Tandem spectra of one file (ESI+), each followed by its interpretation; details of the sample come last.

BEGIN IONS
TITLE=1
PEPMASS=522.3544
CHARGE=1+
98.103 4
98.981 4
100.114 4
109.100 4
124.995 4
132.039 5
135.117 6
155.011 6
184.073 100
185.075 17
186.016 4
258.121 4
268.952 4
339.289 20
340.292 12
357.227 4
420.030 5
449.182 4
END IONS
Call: Assigned ions: 339.289 C21H39O3+, 184.073 C5H15NO4P+. Ion formula C26H53NO7P+; adduct and structure open. Class: Glycerophospholipids. (p = 0.99). Retention 375 s.

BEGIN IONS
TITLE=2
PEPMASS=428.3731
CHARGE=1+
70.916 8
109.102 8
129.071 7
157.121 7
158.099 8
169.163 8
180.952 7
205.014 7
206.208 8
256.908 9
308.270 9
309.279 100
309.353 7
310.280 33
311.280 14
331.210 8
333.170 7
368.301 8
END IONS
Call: Ion formula C25H50NO4+; adduct and structure open. (p = 0.91). Retention 393 s.

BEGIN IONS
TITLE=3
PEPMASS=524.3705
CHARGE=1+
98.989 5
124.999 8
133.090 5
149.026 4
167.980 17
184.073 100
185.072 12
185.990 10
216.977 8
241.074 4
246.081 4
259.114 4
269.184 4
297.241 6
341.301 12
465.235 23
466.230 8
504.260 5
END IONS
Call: Ion formula C26H55NO7P+; adduct and structure open. (p = 1.00). Retention 408 s.

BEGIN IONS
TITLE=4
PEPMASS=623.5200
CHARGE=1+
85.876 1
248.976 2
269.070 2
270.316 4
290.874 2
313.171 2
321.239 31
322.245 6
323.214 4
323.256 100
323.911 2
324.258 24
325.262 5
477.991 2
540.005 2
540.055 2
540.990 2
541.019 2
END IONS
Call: Ion formula C36H72NaO6+; adduct and structure open. (p = 0.94). Retention 416 s.

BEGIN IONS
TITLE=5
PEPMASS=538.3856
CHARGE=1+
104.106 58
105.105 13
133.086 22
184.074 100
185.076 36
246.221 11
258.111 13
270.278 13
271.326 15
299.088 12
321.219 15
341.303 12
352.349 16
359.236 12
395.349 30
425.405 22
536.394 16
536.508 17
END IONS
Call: Lipid: LPC 19:0 (C27H56NO7P, [M+H]+). Retention 440 s.

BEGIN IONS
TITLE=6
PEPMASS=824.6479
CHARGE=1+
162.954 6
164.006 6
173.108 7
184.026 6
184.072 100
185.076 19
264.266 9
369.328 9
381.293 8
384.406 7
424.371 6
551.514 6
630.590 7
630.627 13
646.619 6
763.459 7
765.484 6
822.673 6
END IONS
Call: Peaks explained: 551.514 C39H67O+, 184.072 C5H15NO4P+. [M+H]+ of PC O-40:4, C48H90NO7P (rule-based lipid annotation). Retention 506 s.

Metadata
Source given for the study: Pseudomonas aeruginosa group
Instrument: maXis
Study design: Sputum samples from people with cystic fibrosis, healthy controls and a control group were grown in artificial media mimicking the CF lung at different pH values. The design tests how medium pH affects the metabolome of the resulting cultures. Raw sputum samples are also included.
Sample: material: sputum culture in artificial CF medium; health: cystic fibrosis; setting: pH 8
Title: WinCF pH Experiments
Tags: cystic fibrosis
Repository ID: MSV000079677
